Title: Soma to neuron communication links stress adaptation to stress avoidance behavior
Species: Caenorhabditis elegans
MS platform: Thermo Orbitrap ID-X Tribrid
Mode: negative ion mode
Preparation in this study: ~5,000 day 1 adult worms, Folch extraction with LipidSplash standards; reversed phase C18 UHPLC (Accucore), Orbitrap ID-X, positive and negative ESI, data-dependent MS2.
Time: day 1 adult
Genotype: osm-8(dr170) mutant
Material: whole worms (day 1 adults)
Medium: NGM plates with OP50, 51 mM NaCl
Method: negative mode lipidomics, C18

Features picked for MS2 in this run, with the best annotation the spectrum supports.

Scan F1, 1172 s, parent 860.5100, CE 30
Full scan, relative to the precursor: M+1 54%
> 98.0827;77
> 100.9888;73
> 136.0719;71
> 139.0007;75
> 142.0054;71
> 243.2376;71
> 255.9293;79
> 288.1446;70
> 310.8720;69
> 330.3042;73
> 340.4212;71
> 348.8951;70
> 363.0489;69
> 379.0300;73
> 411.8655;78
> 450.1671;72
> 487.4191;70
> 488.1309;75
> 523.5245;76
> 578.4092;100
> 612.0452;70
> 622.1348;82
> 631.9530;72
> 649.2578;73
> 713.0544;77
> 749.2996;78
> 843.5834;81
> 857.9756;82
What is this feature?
No annotation.

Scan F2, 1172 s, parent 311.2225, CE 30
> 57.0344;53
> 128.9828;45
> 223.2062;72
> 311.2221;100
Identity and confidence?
Ion formula C18H31O4-; adduct and structure open.

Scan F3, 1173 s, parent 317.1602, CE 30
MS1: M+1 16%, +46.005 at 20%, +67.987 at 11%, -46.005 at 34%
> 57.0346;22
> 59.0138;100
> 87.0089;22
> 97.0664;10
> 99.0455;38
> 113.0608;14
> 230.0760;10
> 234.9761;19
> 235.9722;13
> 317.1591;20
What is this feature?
Tentative composition C15H25O7-.

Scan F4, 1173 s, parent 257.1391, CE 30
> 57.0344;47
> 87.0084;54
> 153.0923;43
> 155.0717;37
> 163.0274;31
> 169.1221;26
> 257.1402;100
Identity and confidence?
Ion formula C13H21O5-; adduct and structure open.

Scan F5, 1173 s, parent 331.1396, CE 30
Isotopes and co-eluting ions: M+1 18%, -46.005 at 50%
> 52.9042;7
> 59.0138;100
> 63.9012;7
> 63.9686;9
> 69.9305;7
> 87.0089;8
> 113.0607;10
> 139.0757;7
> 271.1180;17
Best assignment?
Assigned ions: 271.1180 C13H19O6-, 59.0138 C2H3O2-. Ion formula C15H23O8-; adduct and structure open.

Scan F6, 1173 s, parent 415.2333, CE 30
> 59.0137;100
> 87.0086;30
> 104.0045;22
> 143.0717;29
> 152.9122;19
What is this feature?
Ion formula C21H35O8-; adduct and structure open.

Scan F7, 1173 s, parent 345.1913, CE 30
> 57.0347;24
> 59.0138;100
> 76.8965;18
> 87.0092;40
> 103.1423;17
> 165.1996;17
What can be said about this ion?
Ion formula C17H29O7-; adduct and structure open.

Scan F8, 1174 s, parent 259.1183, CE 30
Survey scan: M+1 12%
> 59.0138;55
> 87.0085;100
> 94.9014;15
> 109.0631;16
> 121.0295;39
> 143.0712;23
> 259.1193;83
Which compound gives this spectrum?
Peaks explained: 143.0712 C7H11O3-, 121.0295 C7H5O2-, 87.0085 C3H3O3-, 59.0138 C2H3O2-. Ion formula C12H19O6-; adduct and structure open.

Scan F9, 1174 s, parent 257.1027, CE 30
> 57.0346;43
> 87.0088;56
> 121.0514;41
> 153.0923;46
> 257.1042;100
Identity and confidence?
Assigned ions: 153.0923 C9H13O2-, 121.0514 C4H9O4-, 87.0088 C3H3O3-, 57.0346 C3H5O-. Ion formula C12H17O6-; adduct and structure open.

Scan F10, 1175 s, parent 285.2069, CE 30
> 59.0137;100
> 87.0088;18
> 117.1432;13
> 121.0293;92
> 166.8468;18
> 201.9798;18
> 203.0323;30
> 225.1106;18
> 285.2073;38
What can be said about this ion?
Ion formula C16H29O4-; adduct and structure open.

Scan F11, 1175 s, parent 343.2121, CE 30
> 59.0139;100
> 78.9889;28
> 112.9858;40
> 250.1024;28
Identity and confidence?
Ion formula C18H31O6-; adduct and structure open.

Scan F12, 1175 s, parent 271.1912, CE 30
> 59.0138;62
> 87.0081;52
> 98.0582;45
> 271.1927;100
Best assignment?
Ion formula C15H27O4-; adduct and structure open.

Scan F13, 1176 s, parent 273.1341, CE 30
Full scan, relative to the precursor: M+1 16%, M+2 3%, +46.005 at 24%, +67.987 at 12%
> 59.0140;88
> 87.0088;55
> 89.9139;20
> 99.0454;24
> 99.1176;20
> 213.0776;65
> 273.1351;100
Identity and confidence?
Ion formula C13H21O6-; adduct and structure open.

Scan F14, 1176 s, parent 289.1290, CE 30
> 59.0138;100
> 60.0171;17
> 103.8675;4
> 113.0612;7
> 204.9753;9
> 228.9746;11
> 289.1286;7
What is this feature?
Ion formula C13H21O7-; adduct and structure open. Another ion of the same compound would help confirm this.

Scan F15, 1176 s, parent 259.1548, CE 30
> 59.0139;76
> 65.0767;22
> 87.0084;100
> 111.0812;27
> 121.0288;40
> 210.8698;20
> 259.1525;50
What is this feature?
Peaks explained: 121.0288 C7H5O2-, 111.0812 C7H11O-, 87.0084 C3H3O3-, 59.0139 C2H3O2-. Ion formula C13H23O5-; adduct and structure open.

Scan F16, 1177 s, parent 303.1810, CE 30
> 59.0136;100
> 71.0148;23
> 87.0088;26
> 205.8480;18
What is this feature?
Ion formula C15H27O6-; adduct and structure open.

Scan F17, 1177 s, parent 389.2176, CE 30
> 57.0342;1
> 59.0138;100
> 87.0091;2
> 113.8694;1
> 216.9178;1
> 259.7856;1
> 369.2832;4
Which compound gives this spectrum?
Ion formula C19H33O8-; adduct and structure open.

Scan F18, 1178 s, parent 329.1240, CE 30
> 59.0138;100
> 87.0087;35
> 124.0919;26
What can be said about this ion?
Assigned ions: 87.0087 C3H3O3-, 59.0138 C2H3O2-. Ion formula C15H21O8-; adduct and structure open.

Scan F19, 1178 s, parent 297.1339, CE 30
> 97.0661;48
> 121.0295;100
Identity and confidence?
Ion formula C15H21O6-; adduct and structure open.

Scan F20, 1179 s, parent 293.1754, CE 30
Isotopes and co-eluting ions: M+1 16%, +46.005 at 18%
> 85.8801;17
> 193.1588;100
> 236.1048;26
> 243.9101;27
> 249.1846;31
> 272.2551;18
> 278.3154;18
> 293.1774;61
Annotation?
Ion formula C17H25O4-; adduct and structure open.
